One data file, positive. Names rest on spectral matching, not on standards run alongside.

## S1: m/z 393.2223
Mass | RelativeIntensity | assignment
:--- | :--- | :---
309.180 | 100 | C16H25N2O4+ (loss of CH8O4)
357.202 | 81 | C17H29N2O6+ (loss of 2 H2O)
375.211 | 78 | C17H31N2O7+ (loss of H2O)
393.222 | 71 | C17H33N2O8+ (precursor)
231.170 | 22 | C11H23N2O3+ (loss of C6H10O5)
339.187 | 14 | 
375.180 | 7 | 
234.129 | 5 | 
221.088 | 5 | 
384.672 | 5 | 
Result: C17H33N2O8+; most likely C17H32N2O8 as [M+H]+. No structure assigned. Elutes at 1.9 min.

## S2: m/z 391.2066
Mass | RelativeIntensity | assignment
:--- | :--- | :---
307.165 | 100 | C16H23N2O4+ (loss of CH8O4)
355.187 | 99 | C17H27N2O6+ (loss of 2 H2O)
230.138 | 45 | C11H20NO4+ (loss of C6H11NO4)
229.155 | 28 | C11H21N2O3+ (loss of C6H10O5)
116.071 | 20 | C5H10NO2+
391.205 | 16 | C17H31N2O8+ (precursor)
186.221 | 14 | C12H28N+
373.198 | 12 | C17H29N2O7+ (loss of H2O)
86.096 | 11 | C5H12N+
212.128 | 10 | C11H18NO3+ (loss of C6H13NO5)
Result: C17H31N2O8+; most likely C17H30N2O8 as [M+H]+. No structure assigned. Likely class: Carboxylic acids and derivatives. Elutes at 1.9 min.
Structure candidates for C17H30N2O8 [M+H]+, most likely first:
- 0.15 CC(C)CC(NCC(=O)C(O)C(O)C(O)CO)C(=O)N1CCCC1C(=O)O (in silico)
- 0.85 other

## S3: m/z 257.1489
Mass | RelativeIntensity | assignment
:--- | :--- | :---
229.155 | 100 | C11H21N2O3+ (loss of CO)
257.150 | 29 | C12H21N2O4+ (precursor)
100.075 | 23 | C5H10NO+ (loss of C7H11NO3)
211.142 | 14 | 
86.096 | 13 | C5H12N+ (loss of C7H9NO4)
239.139 | 12 | C12H19N2O3+ (loss of H2O)
193.135 | 8 | 
100.111 | 5 | C6H14N+ (loss of C6H7NO4)
173.057 | 5 | 
108.081 | 4 | C7H10N+ (loss of C5H11NO4)
Result: C12H21N2O4+; most likely C12H20N2O4 as [M+H]+. No structure assigned. Likely class: Carboxylic acids and derivatives. Elutes at 1.9 min.

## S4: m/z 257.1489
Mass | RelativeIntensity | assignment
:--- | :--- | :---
100.076 | 100 | C5H10NO+ (loss of C7H11NO3)
110.096 | 54 | C7H12N+ (loss of C5H9NO4)
229.153 | 40 | C11H21N2O3+ (loss of CO)
86.096 | 39 | C5H12N+ (loss of C7H9NO4)
44.049 | 38 | C2H6N+
56.050 | 32 | C3H6N+
100.112 | 31 | C6H14N+ (loss of C6H7NO4)
82.065 | 28 | C5H8N+ (loss of C7H13NO4)
183.148 | 22 | C10H19N2O+ (loss of C2H2O3)
123.055 | 21 | C6H7N2O+ (loss of C6H14O3)
Result: C12H21N2O4+; most likely C12H20N2O4 as [M+H]+. No structure assigned. Elutes at 1.9 min.

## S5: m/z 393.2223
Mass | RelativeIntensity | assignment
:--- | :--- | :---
309.180 | 100 | C16H25N2O4+ (loss of CH8O4)
357.201 | 88 | C17H29N2O6+ (loss of 2 H2O)
375.211 | 66 | C17H31N2O7+ (loss of H2O)
393.223 | 59 | C17H33N2O8+ (precursor)
339.191 | 17 | C17H27N2O5+ (loss of 3 H2O)
72.080 | 14 | C4H10N+
231.171 | 10 | 
180.102 | 6 | C10H14NO2+
375.178 | 6 | 
358.129 | 4 | 
Result: C17H33N2O8+; most likely C17H32N2O8 as [M+H]+. No structure assigned. Elutes at 1.9 min.

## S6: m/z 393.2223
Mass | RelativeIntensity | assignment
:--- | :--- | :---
309.181 | 100 | C16H25N2O4+ (loss of CH8O4)
357.200 | 71 | C17H29N2O6+ (loss of 2 H2O)
375.213 | 68 | C17H31N2O7+ (loss of H2O)
393.222 | 58 | C17H33N2O8+ (precursor)
339.190 | 15 | C17H27N2O5+ (loss of 3 H2O)
231.167 | 11 | 
210.110 | 7 | 
309.148 | 6 | 
152.105 | 5 | 
375.170 | 5 | 
Result: C17H33N2O8+; most likely C17H32N2O8 as [M+H]+. No structure assigned. Elutes at 1.9 min.

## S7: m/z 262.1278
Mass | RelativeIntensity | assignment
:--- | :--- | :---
113.060 | 100 | C6H9O2+ (loss of C5H11NO4)
104.070 | 67 | C4H10NO2+ (loss of C7H10O4)
71.049 | 59 | C4H7O+ (loss of C7H13NO5)
67.054 | 37 | C5H7+ (loss of C6H13NO6)
150.075 | 34 | C5H12NO4+ (loss of C6H8O2)
95.050 | 27 | C6H7O+ (loss of C5H13NO5)
128.071 | 20 | C6H10NO2+ (loss of C5H10O4)
69.034 | 18 | C4H5O+ (loss of C7H15NO5)
86.060 | 15 | C4H8NO+ (loss of C7H12O5)
86.094 | 10 | 
Result: C11H20NO6+; most likely C11H19NO6 as [M+H]+. No structure assigned. Elutes at 2.0 min.
Structure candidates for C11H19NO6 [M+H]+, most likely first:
- 0.16 CC(=CC(=O)N(O)CCCC(O)C(=O)O)CCO (in silico)
- 0.84 other

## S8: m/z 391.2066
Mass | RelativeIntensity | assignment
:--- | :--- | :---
307.165 | 100 | C16H23N2O4+ (loss of CH8O4)
355.187 | 77 | C17H27N2O6+ (loss of 2 H2O)
230.138 | 48 | C11H20NO4+ (loss of C6H11NO4)
391.208 | 17 | C17H31N2O8+ (precursor)
116.071 | 16 | C5H10NO2+
229.156 | 16 | 
112.075 | 15 | C6H10NO+
373.196 | 14 | C17H29N2O7+ (loss of H2O)
271.163 | 14 | C13H23N2O4+ (loss of C4H8O4)
186.221 | 12 | C12H28N+
Result: C17H31N2O8+; most likely C17H30N2O8 as [M+H]+. No structure assigned. Elutes at 2.0 min.
Structure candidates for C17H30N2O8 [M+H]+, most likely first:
- 0.15 CC(C)CC(NCC(=O)C(O)C(O)C(O)CO)C(=O)N1CCCC1C(=O)O (in silico)
- 0.85 other

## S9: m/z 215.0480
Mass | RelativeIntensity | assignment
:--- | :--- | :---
125.071 | 100 | C6H9N2O+ (loss of C2H2O2S)
169.061 | 69 | C7H9N2O3+ (loss of CH2S)
151.050 | 11 | C7H7N2O2+ (loss of CH4OS)
141.067 | 9 | 
97.076 | 8 | C5H9N2+ (loss of C3H2O3S)
215.051 | 3 | 
Result: Tentative composition C8H11N2O3S+. Elutes at 2.0 min.

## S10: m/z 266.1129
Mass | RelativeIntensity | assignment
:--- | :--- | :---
202.097 | 100 | C11H12N3O+ (loss of CH2O2 + H2O)
220.108 | 51 | C11H14N3O2+ (loss of CH2O2)
248.103 | 43 | C12H14N3O3+ (loss of H2O)
236.103 | 30 | C11H14N3O3+ (loss of CH2O)
266.115 | 30 | C12H16N3O4+ (precursor)
192.113 | 25 | C10H14N3O+ (loss of C2H2O3)
80.050 | 23 | C5H6N+ (loss of C7H10N2O4)
70.065 | 18 | C4H8N+ (loss of C8H8N2O4)
190.100 | 17 | 
176.082 | 16 | C9H10N3O+ (loss of C3H6O3)
Result: C12H16N3O4+; most likely C12H15N3O4 as [M+H]+. No structure assigned. Likely class: Carboxylic acids and derivatives. Elutes at 2.0 min.

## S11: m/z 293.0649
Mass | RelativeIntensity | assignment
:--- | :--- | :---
257.044 | 100 | C14H9O5+ (loss of 2 H2O)
229.050 | 22 | C13H9O4+ (loss of CH2O2 + H2O)
231.065 | 11 | C13H11O4+ (loss of CH2O3)
275.054 | 10 | C14H11O6+ (loss of H2O)
203.070 | 5 | C12H11O3+ (loss of C2H2O4)
247.059 | 3 | 
Result: C14H13O7+; most likely C14H12O7 as [M+H]+. No structure assigned. Elutes at 2.0 min.

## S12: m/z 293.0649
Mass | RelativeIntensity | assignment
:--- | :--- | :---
115.054 | 100 | C9H7+ (loss of C5H6O7)
117.070 | 92 | C9H9+ (loss of C5H4O7)
145.065 | 77 | C10H9O+ (loss of C4H4O6)
77.039 | 47 | C6H5+
173.059 | 47 | C11H9O2+ (loss of C3H4O5)
91.054 | 36 | C7H7+
105.033 | 36 | C7H5O+ (loss of C7H8O6)
116.064 | 18 | 
229.047 | 13 | C13H9O4+ (loss of CH2O2 + H2O)
132.058 | 13 | 
Result: C14H13O7+; most likely C14H12O7 as [M+H]+. No structure assigned. Elutes at 2.0 min.

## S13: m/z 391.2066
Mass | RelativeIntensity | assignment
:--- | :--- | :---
355.184 | 100 | C17H27N2O6+ (loss of 2 H2O)
307.165 | 93 | C16H23N2O4+ (loss of CH8O4)
229.155 | 47 | C11H21N2O3+ (loss of C6H10O5)
230.139 | 33 | C11H20NO4+ (loss of C6H11NO4)
116.071 | 31 | C5H10NO2+
186.224 | 16 | 
248.150 | 13 | C11H22NO5+ (loss of C6H9NO3)
239.136 | 13 | 
337.177 | 10 | C17H25N2O5+ (loss of 3 H2O)
373.200 | 10 | 
Result: C17H31N2O8+; most likely C17H30N2O8 as [M+H]+. No structure assigned. Elutes at 2.0 min.
Structure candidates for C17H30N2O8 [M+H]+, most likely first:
- 0.15 CC(C)CC(NCC(=O)C(O)C(O)C(O)CO)C(=O)N1CCCC1C(=O)O (in silico)
- 0.85 other

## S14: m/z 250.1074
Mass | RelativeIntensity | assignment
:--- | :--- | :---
204.101 | 100 | C12H14NO2+ (loss of CH2O2)
176.107 | 69 | C11H14NO+ (loss of C2H2O3)
250.108 | 49 | C13H16NO4+ (precursor)
222.112 | 38 | C12H16NO3+ (loss of CO)
101.060 | 36 | C5H9O2+ (loss of C8H7NO2)
69.072 | 29 | 
95.061 | 25 | 
186.050 | 22 | 
190.083 | 12 | 
138.054 | 8 | C7H8NO2+ (loss of C6H8O2)
Result: Tentative composition C13H16NO4+. Elutes at 2.0 min.
Structure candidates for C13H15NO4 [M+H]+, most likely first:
- 0.20 Erinacerin M, CC(=O)c1cn2c(cc1=O)COC(=O)C2C(C)C
- 0.08 2-(2-methyl-3-oxo-1,4-benzoxazin-4-yl)butanoic acid, CCC(C(=O)O)N1C(=O)C(C)Oc2ccccc21
- 0.72 other

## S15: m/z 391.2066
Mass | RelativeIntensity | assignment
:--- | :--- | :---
355.185 | 100 | C17H27N2O6+ (loss of 2 H2O)
391.207 | 87 | C17H31N2O8+ (precursor)
373.196 | 37 | C17H29N2O7+ (loss of H2O)
229.153 | 22 | C11H21N2O3+ (loss of C6H10O5)
307.166 | 18 | C16H23N2O4+ (loss of CH8O4)
186.223 | 11 | 
356.187 | 7 | 
230.142 | 6 | 
373.147 | 5 | 
337.177 | 5 | C17H25N2O5+ (loss of 3 H2O)
Result: C17H31N2O8+; most likely C17H30N2O8 as [M+H]+. No structure assigned. Elutes at 2.1 min.
Structure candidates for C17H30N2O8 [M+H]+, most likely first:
- 0.11 CC(C)CC(NC(=O)C1CCCN1CC(=O)C(O)C(O)C(O)CO)C(=O)O (in silico)
- 0.03 CCC(C)C(NC(=O)C1CCCN1CC(=O)C(O)C(O)C(O)CO)C(=O)O (in silico)
- 0.86 other

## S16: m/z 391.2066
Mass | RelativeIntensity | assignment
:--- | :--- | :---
307.164 | 100 | C16H23N2O4+ (loss of CH8O4)
230.137 | 88 | C11H20NO4+ (loss of C6H11NO4)
355.186 | 78 | C17H27N2O6+ (loss of 2 H2O)
373.197 | 37 | C17H29N2O7+ (loss of H2O)
116.071 | 23 | C5H10NO2+
229.155 | 19 | C11H21N2O3+ (loss of C6H10O5)
212.128 | 16 | C11H18NO3+ (loss of C6H13NO5)
86.096 | 14 | C5H12N+
186.221 | 12 | C12H28N+
242.104 | 10 | C14H14N2O2+•
Result: C17H31N2O8+; most likely C17H30N2O8 as [M+H]+. No structure assigned. Likely class: Carboxylic acids and derivatives. Elutes at 2.1 min.
Structure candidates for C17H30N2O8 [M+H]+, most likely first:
- 0.15 CC(C)CC(NCC(=O)C(O)C(O)C(O)CO)C(=O)N1CCCC1C(=O)O (in silico)
- 0.85 other

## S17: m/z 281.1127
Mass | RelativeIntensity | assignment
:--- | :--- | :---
120.081 | 100 | C8H10N+ (loss of C5H7NO5)
103.054 | 35 | C8H7+ (loss of C5H10N2O5)
74.023 | 29 | 
46.028 | 19 | CH4NO+
70.028 | 17 | C3H4NO+
43.018 | 15 | C2H3O+
44.049 | 12 | 
91.054 | 12 | C7H7+ (loss of C6H10N2O5)
147.092 | 4 | C9H11N2+ (loss of C4H6O5)
77.039 | 4 | C6H5+
Result: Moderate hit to Asp-Phe, NC(CC(=O)O)C(O)=NC(Cc1ccccc1)C(=O)O; C13H16N2O5 as [M+H]+. The formula is firmer than the structure. Elutes at 2.1 min.

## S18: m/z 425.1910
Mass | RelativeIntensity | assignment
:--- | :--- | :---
389.169 | 100 | C20H25N2O6+ (loss of 2 H2O)
263.139 | 26 | C14H19N2O3+ (loss of C6H10O5)
214.109 | 14 | C13H14N2O+•
70.066 | 13 | C4H8N+
232.119 | 9 | 
407.181 | 8 | C20H27N2O7+ (loss of H2O)
81.033 | 6 | C5H5O+
166.086 | 5 | C9H12NO2+
196.096 | 4 | C10H14NO3+
180.060 | 4 | 
Result: C20H29N2O8+; most likely C20H28N2O8 as [M+H]+. No structure assigned. Elutes at 2.1 min.
Structure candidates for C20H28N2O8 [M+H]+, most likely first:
- 0.10 O=C(O)C(Cc1ccccc1)NC(=O)C1CCCN1CC(=O)C(O)C(O)C(O)CO (in silico)
- 0.09 O=C(O)C(Cc1ccccc1)NC(=O)C1CCCN1CC1(O)OC(CO)C(O)C1O (in silico)
- 0.81 other

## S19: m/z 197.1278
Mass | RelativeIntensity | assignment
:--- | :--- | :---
83.061 | 100 | C4H7N2+ (loss of C6H10O2)
41.038 | 38 | C3H5+ (loss of C7H12N2O2)
56.049 | 28 | C3H6N+ (loss of C7H11NO2)
73.065 | 13 | C4H9O+ (loss of C6H8N2O)
43.053 | 10 | 
54.032 | 8 | 
69.069 | 8 | 
85.041 | 6 | 
189.068 | 4 | 
55.060 | 2 | 
Result: C10H17N2O2+; most likely C10H16N2O2 as [M+H]+. No structure assigned. Elutes at 2.1 min.

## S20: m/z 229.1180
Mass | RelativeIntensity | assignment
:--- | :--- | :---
211.107 | 100 | C10H15N2O3+ (loss of H2O)
141.102 | 47 | C7H13N2O+ (loss of C3H4O3)
155.118 | 25 | C8H15N2O+ (loss of C2H2O3)
183.114 | 16 | 
86.097 | 12 | C5H12N+ (loss of C5H5NO4)
113.035 | 10 | C4H5N2O2+ (loss of C6H12O2)
115.049 | 9 | C4H7N2O2+ (loss of C6H10O2)
113.108 | 9 | C6H13N2+ (loss of C4H4O4)
201.127 | 8 | 
85.038 | 8 | 
Result: C10H17N2O4+; most likely C10H16N2O4 as [M+H]+. No structure assigned. Elutes at 2.1 min.
Structure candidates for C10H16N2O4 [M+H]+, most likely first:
- 0.20 CC(C)CC1NC(=O)C(CC(=O)O)NC1=O
- 0.04 2-(5-butan-2-yl-3,6-dioxopiperazin-2-yl)acetic acid, CCC(C)C1NC(=O)C(CC(=O)O)NC1=O (in silico)
- 0.76 other

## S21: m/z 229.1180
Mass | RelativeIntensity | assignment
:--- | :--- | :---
85.039 | 100 | C3H5N2O+ (loss of C7H12O3)
86.095 | 48 | C5H12N+ (loss of C5H5NO4)
41.038 | 44 | C3H5+ (loss of C7H12N2O4)
57.070 | 42 | C4H9+ (loss of C6H8N2O4)
44.050 | 42 | C2H6N+ (loss of C8H11NO4)
113.034 | 28 | C4H5N2O2+ (loss of C6H12O2)
77.039 | 28 | C6H5+ (loss of C4H12N2O4)
84.080 | 25 | C5H10N+ (loss of C5H7NO4)
69.069 | 20 | C5H9+ (loss of C5H8N2O4)
73.039 | 20 | C2H5N2O+ (loss of C8H12O3)
Result: C10H17N2O4+; most likely C10H16N2O4 as [M+H]+. No structure assigned. Elutes at 2.1 min.
Structure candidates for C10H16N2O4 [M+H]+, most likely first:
- 0.14 CC(C)CC1NC(=O)C(CC(=O)O)NC1=O
- 0.86 other

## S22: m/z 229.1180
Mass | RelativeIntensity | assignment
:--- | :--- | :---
211.107 | 100 | C10H15N2O3+ (loss of H2O)
183.114 | 40 | 
141.101 | 37 | C7H13N2O+ (loss of C3H4O3)
169.097 | 20 | C8H13N2O2+ (loss of C2H4O2)
155.119 | 16 | 
158.118 | 10 | 
98.096 | 9 | C6H12N+ (loss of C4H5NO4)
70.066 | 7 | C4H8N+ (loss of C6H9NO4)
43.018 | 7 | C2H3O+ (loss of C8H14N2O3)
116.075 | 5 | 
Result: C10H17N2O4+; most likely C10H16N2O4 as [M+H]+. No structure assigned. Elutes at 2.1 min.
Structure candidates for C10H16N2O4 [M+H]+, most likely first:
- 0.20 CC(C)CC1NC(=O)C(CC(=O)O)NC1=O
- 0.04 2-(5-butan-2-yl-3,6-dioxopiperazin-2-yl)acetic acid, CCC(C)C1NC(=O)C(CC(=O)O)NC1=O (in silico)
- 0.76 other

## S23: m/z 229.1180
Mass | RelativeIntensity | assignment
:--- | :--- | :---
141.103 | 100 | C7H13N2O+ (loss of C3H4O3)
85.039 | 94 | C3H5N2O+ (loss of C7H12O3)
113.035 | 60 | C4H5N2O2+ (loss of C6H12O2)
86.097 | 57 | C5H12N+ (loss of C5H5NO4)
113.107 | 35 | C6H13N2+ (loss of C4H4O4)
115.050 | 22 | C4H7N2O2+ (loss of C6H10O2)
69.069 | 21 | C5H9+ (loss of C5H8N2O4)
116.070 | 16 | C5H10NO2+ (loss of C5H7NO2)
139.068 | 16 | 
169.096 | 15 | 
Result: C10H17N2O4+; most likely C10H16N2O4 as [M+H]+. No structure assigned. Likely class: Carboxylic acids and derivatives. Elutes at 2.1 min.
Structure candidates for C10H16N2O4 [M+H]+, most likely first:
- 0.10 2-(5-butan-2-yl-3,6-dioxopiperazin-2-yl)acetic acid, CCC(C)C1NC(=O)C(CC(=O)O)NC1=O (in silico)
- 0.09 CC(C)CC1NC(=O)C(CC(=O)O)NC1=O
- 0.81 other

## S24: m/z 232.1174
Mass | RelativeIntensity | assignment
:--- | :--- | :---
120.066 | 100 | C4H10NO3+ (loss of C6H8O2)
113.060 | 49 | C6H9O2+ (loss of C4H9NO3)
102.055 | 43 | C4H8NO2+ (loss of C6H10O3)
232.118 | 9 | C10H18NO5+ (precursor)
95.049 | 5 | C6H7O+ (loss of C4H11NO4)
67.054 | 3 | 
85.064 | 3 | 
Result: C10H18NO5+; most likely C10H17NO5 as [M+H]+. No structure assigned. Elutes at 2.1 min.
Structure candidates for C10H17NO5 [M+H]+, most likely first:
- 0.21 CC(=CC(=O)N(O)CCCC(=O)O)CCO (in silico)
- 0.79 other

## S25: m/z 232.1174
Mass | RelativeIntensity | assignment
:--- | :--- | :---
67.054 | 100 | C5H7+ (loss of C5H11NO5)
43.018 | 68 | C2H3O+ (loss of C8H15NO4)
41.038 | 43 | C3H5+ (loss of C7H13NO5)
45.034 | 31 | C2H5O+ (loss of C8H13NO4)
56.050 | 25 | C3H6N+ (loss of C7H12O5)
57.069 | 21 | C4H9+ (loss of C6H9NO5)
65.039 | 17 | C5H5+ (loss of C5H13NO5)
69.034 | 17 | C4H5O+ (loss of C6H13NO4)
71.049 | 16 | C4H7O+ (loss of C6H11NO4)
95.050 | 15 | 
Result: C10H18NO5+; most likely C10H17NO5 as [M+H]+. No structure assigned. Elutes at 2.1 min.
Structure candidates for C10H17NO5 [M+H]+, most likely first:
- 0.15 CC(=CC(=O)N(O)CCCC(=O)O)CCO (in silico)
- 0.85 other

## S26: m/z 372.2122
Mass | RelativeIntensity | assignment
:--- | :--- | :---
285.144 | 100 | C13H21N2O5+ (loss of C4H9NO)
355.185 | 74 | C17H27N2O6+ (loss of NH3)
200.092 | 49 | C9H14NO4+ (loss of C8H16N2O2)
354.202 | 46 | C17H28N3O5+ (loss of H2O)
84.082 | 31 | C5H10N+
127.121 | 10 | 
71.050 | 10 | C4H7O+
100.076 | 9 | C5H10NO+
86.097 | 6 | C5H12N+
211.141 | 6 | 
Result: Ion formula C17H30N3O6+; adduct and structure open. Likely class: Carboxylic acids and derivatives. Elutes at 2.1 min.

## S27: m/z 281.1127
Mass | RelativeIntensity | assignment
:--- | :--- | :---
120.080 | 100 | C8H10N+ (loss of C5H7NO5)
103.054 | 44 | C8H7+ (loss of C5H10N2O5)
74.023 | 37 | 
93.070 | 18 | C7H9+ (loss of C6H8N2O5)
70.029 | 15 | C3H4NO+
46.029 | 14 | CH4NO+
43.017 | 13 | C2H3O+
70.066 | 10 | 
66.044 | 9 | 
79.054 | 9 | C6H7+
Result: Tentative: Asp-Phe (C13H16N2O5, [M+H]+), NC(CC(=O)O)C(O)=NC(Cc1ccccc1)C(=O)O, or a close isomer. Elutes at 2.1 min.

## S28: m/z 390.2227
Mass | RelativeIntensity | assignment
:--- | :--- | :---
285.145 | 100 | C13H21N2O5+ (loss of C4H11NO2)
354.201 | 71 | C17H28N3O5+ (loss of 2 H2O)
355.186 | 67 | C17H27N2O6+ (loss of H2O + NH3)
84.082 | 31 | 
372.211 | 15 | C17H30N3O6+ (loss of H2O)
200.092 | 13 | C9H14NO4+ (loss of C8H18N2O3)
127.123 | 12 | C7H15N2+
254.181 | 6 | 
373.196 | 6 | C17H29N2O7+ (loss of NH3)
70.064 | 6 | C4H8N+
Result: Ion formula C17H32N3O7+; adduct and structure open. Elutes at 2.2 min.

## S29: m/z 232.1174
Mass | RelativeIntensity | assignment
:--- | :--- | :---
67.054 | 100 | C5H7+ (loss of C5H11NO5)
43.018 | 68 | C2H3O+ (loss of C8H15NO4)
41.038 | 53 | C3H5+ (loss of C7H13NO5)
57.070 | 31 | C4H9+ (loss of C6H9NO5)
71.048 | 29 | C4H7O+ (loss of C6H11NO4)
56.050 | 24 | C3H6N+ (loss of C7H12O5)
87.044 | 23 | C4H7O2+ (loss of C6H11NO3)
65.039 | 23 | C5H5+ (loss of C5H13NO5)
45.033 | 21 | C2H5O+ (loss of C8H13NO4)
102.055 | 15 | C4H8NO2+ (loss of C6H10O3)
Result: C10H18NO5+; most likely C10H17NO5 as [M+H]+. No structure assigned. Elutes at 2.2 min.
Structure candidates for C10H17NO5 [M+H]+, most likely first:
- 0.15 CC(=CC(=O)N(O)CCCC(=O)O)CCO (in silico)
- 0.85 other

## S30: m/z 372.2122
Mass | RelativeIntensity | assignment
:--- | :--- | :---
372.213 | 100 | C17H30N3O6+ (precursor)
354.202 | 61 | C17H28N3O5+ (loss of H2O)
355.187 | 22 | C17H27N2O6+ (loss of NH3)
285.144 | 11 | C13H21N2O5+ (loss of C4H9NO)
200.091 | 3 | C9H14NO4+ (loss of C8H16N2O2)
84.080 | 2 | 
127.121 | 2 | 
132.030 | 2 | 
Result: Tentative composition C17H30N3O6+. Elutes at 2.2 min.

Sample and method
Organism: Penicillium atrosanguineum
MS platform: 6545 Q-TOF LC/MS
Preparation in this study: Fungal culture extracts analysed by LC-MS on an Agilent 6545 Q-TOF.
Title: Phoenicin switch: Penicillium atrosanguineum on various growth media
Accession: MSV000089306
